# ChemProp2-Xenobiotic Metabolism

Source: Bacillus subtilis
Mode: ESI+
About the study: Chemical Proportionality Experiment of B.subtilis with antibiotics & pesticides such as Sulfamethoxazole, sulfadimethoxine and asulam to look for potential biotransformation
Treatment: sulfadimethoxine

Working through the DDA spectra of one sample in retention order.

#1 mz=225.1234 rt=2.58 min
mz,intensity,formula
86.0969,999,C5H12N+
94.0292,930,C5H4NO+
179.1180,191,C10H15N2O+ (loss of CH2O2)
182.0838,143,
86.0606,121,C4H8NO+
84.0813,91,C5H10N+
197.1282,82,C10H17N2O2+ (loss of CO)
197.1646,79,
69.0705,74,C5H9+
132.1019,60,C6H14NO2+ (loss of C5H3NO)
215.0817,60,
141.1025,59,C7H13N2O+ (loss of C4H4O2)
96.0814,55,C6H10N+
97.0651,48,C6H9O+
180.0809,46,
121.0652,40,
169.0760,40,
169.1333,39,
197.1072,35,
181.1332,30,
183.0918,28,
158.0598,26,
Annotation?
Ion C11H17N2O3+, likely [M+H]+ of C11H16N2O3; structure open. Class: Carboxylic acids and derivatives.
Chance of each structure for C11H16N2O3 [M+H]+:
3-methyl-2-(1H-pyrrole-2-carbonylamino)pentanoic acid, CCC(C)C(NC(=O)c1ccc[nH]1)C(=O)O: 0.18
something else: 0.82

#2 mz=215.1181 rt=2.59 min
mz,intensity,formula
187.1230,999,C12H15N2+ (loss of CO)
215.1180,843,C13H15N2O+ precursor
130.0653,134,C9H8N+ (loss of C4H7NO)
170.0966,102,C12H12N+ (loss of CH3NO)
160.1122,61,C11H14N+ (loss of C2HNO)
197.1075,43,C13H13N2+ (loss of H2O)
198.0914,39,
139.0864,35,
70.0658,31,
What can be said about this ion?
Ion formula C13H15N2O+; adduct and structure open.

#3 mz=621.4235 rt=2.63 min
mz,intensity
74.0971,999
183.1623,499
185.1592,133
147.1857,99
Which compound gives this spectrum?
No annotation.

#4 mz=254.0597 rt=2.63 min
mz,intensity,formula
156.0115,999,C6H6NO2S+ (loss of C4H6N2O)
108.0447,521,C6H6NO+
122.0841,390,C7H10N2+•
254.0618,216,C10H12N3O3S+ precursor
92.0500,205,C6H6N+
99.0558,188,C4H7N2O+
93.0578,181,C6H7N+•
226.1333,171,
147.0798,148,C8H9N3+•
160.0867,110,C9H10N3+ (loss of CH2O3S)
137.0706,101,C7H9N2O+
188.0823,94,C10H10N3O+ (loss of H2O2S)
68.0503,88,C4H6N+
237.1088,86,
209.1293,85,
109.0767,84,C6H9N2+
141.0654,46,C6H9N2O2+
236.0881,43,
223.2834,40,
236.1167,37,
155.0816,37,
107.0607,34,
Annotation?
Ion C10H12N3O3S+, likely [M+H]+ of C10H11N3O3S; structure open. Class: Benzene and substituted derivatives.

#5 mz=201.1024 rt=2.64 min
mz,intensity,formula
201.1025,999,C12H13N2O+ precursor
184.0759,107,C12H10NO+ (loss of NH3)
156.0810,87,C11H10N+ (loss of CH3NO)
144.0809,42,C10H10N+ (loss of C2H3NO)
173.0802,38,
86.0968,36,
177.9566,29,
155.9750,25,
120.0446,24,C7H6NO+ (loss of C5H7N)
159.0919,19,C10H11N2+ (loss of C2H2O)
160.0757,11,C10H10NO+ (loss of C2H3N)
172.0758,11,C11H10NO+ (loss of CH3N)
60.0450,10,C2H6NO+
105.0702,9,C8H9+ (loss of C4H4N2O)
118.0651,8,C8H8N+ (loss of C4H5NO)
158.0969,8,C11H12N+ (loss of HNCO)
125.0706,8,C6H9N2O+ (loss of C6H4)
129.0704,7,C10H9+ (loss of C2H4N2O)
173.1067,7,C11H13N2+ (loss of CO)
156.9823,6,
137.9653,6,
153.1031,6,
Which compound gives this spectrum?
Formula only (level 4): ion C12H13N2O+; adduct uncertain.

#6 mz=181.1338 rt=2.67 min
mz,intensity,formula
153.1387,999,C9H17N2+ (loss of CO)
181.1337,643,C10H17N2O+ precursor
96.0813,97,C6H10N+ (loss of C4H7NO)
97.0765,82,C5H9N2+ (loss of C5H8O)
70.0658,70,C4H8N+
153.1023,61,C8H13N2O+ (loss of C2H4)
68.0501,47,C4H6N+
85.0766,45,C4H9N2+ (loss of C6H8O)
86.0608,41,C4H8NO+ (loss of C6H9N)
111.0918,40,C6H11N2+ (loss of C4H6O)
125.0708,36,
114.0552,34,
124.1122,29,
86.0970,27,
69.0706,27,
98.0969,26,
113.0712,25,
164.1076,21,
What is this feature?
Ion formula C10H17N2O+; adduct and structure open. Class: Carboxylic acids and derivatives.

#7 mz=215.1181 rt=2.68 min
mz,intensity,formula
187.1230,999,C12H15N2+ (loss of CO)
215.1181,735,C13H15N2O+ precursor
197.1074,525,C13H13N2+ (loss of H2O)
137.0710,166,C7H9N2O+ (loss of C6H6)
170.0966,78,C12H12N+ (loss of CH3NO)
109.0765,66,C6H9N2+
160.1121,62,C11H14N+ (loss of C2HNO)
139.0867,29,
What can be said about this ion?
Ion formula C13H15N2O+; adduct and structure open.

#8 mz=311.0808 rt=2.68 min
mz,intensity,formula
156.0769,999,C6H10N3O2+
156.0116,795,C6H6NO2S+
311.0809,643,C12H15N4O4S+ precursor
108.0448,508,C6H6NO+
92.0500,279,C6H6N+
245.1035,214,C12H13N4O2+ (loss of H2O2S)
218.0232,124,C6H8N3O4S+ (loss of C6H7N)
155.0690,77,
173.0586,53,
154.0614,51,C6H8N3O2+
68.0502,51,C4H6N+
230.0798,41,
127.0504,36,C5H7N2O2+
110.0605,26,C6H8NO+
Annotation?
Putatively Sulfadimethoxine (C12H14N4O4S, [M+H]+): N(c1cc(OC)nc(OC)n1)S(=O)(=O)c1ccc(N)cc1 The isomer Sulfadoxine (COc1ncnc(NS(=O)(=O)c2ccc(N)cc2)c1OC) fits about as well. Belongs to Benzenoids > Benzene and substituted derivatives.

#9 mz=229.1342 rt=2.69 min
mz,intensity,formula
229.1339,999,C14H17N2O+ precursor
122.0842,269,C7H10N2+•
123.0920,121,C7H11N2+
107.0497,79,C7H7O+
199.1233,68,C13H15N2+ (loss of CH2O)
181.0974,55,
211.1232,36,C14H15N2+ (loss of H2O)
184.0760,30,C12H10NO+ (loss of C2H7N)
135.0922,20,C8H11N2+ (loss of C6H6O)
212.0703,15,
156.0811,12,C11H10N+ (loss of C3H7NO)
211.0871,12,
70.0658,11,C4H8N+
183.0918,9,
151.0869,8,
201.1021,8,
201.0663,8,
138.0788,6,
173.0836,6,
214.1100,6,
109.0763,6,
Identity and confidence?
Ion formula C14H17N2O+; adduct and structure open.

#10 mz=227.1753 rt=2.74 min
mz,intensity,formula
86.0970,999,C5H12N+
227.1760,122,C12H23N2O2+ precursor
114.0915,122,C6H12NO+
100.1126,107,C6H14N+
86.0606,101,C4H8NO+
182.1539,98,C11H20NO+ (loss of CH3NO)
154.1591,82,C10H20N+ (loss of C2H3NO2)
114.0553,80,C5H8NO2+
199.1804,68,C11H23N2O+ (loss of CO)
181.1337,56,C10H17N2O+ (loss of C2H6O)
70.0659,46,C4H8N+
199.0872,45,
69.0705,45,C5H9+
198.0794,32,
130.0654,32,
68.0502,28,
72.0449,23,
154.1231,22,
209.1290,21,
What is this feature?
Ion formula C12H23N2O2+; adduct and structure open. Class: Carboxylic acids and derivatives.

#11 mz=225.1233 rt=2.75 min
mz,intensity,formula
86.0606,999,C4H8NO+
197.1281,652,C10H17N2O2+ (loss of CO)
169.1340,437,C9H17N2O+ (loss of C2O2)
96.0812,318,C6H10N+
97.0653,310,C6H9O+
141.0662,287,C6H9N2O2+ (loss of C5H8O)
181.1334,245,C10H17N2O+ (loss of CO2)
84.0816,235,C5H10N+
86.0967,198,C5H12N+
182.0836,193,
69.0704,169,C5H9+
141.1020,151,C7H13N2O+ (loss of C4H4O2)
215.0812,146,
129.0659,143,C5H9N2O2+ (loss of C6H8O)
113.0709,138,C5H9N2O+
197.0711,121,
180.0813,111,
179.1172,101,
84.0449,101,C4H6NO+
153.0657,100,C7H9N2O2+ (loss of C4H8O)
178.9576,97,
98.0967,94,C6H12N+
What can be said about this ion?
Ion formula C11H17N2O3+; adduct and structure open.

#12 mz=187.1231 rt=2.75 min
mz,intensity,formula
187.1231,999,C12H15N2+ precursor
159.0918,244,C10H11N2+ (loss of C2H4)
144.0810,108,C10H10N+ (loss of C2H5N)
132.0810,89,C9H10N+ (loss of C3H5N)
172.0996,54,C11H12N2+•
170.0602,49,
142.0652,16,C10H8N+ (loss of C2H7N)
158.0834,14,
160.1121,14,C11H14N+ (loss of HCN)
170.0964,13,C12H12N+ (loss of NH3)
158.0603,13,
130.0652,12,C9H8N+ (loss of C3H7N)
169.0763,12,
160.0761,11,
171.0923,10,C11H11N2+ (loss of CH4)
55.9350,7,
88.0219,6,
Best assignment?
Ion formula C12H15N2+; adduct and structure open.
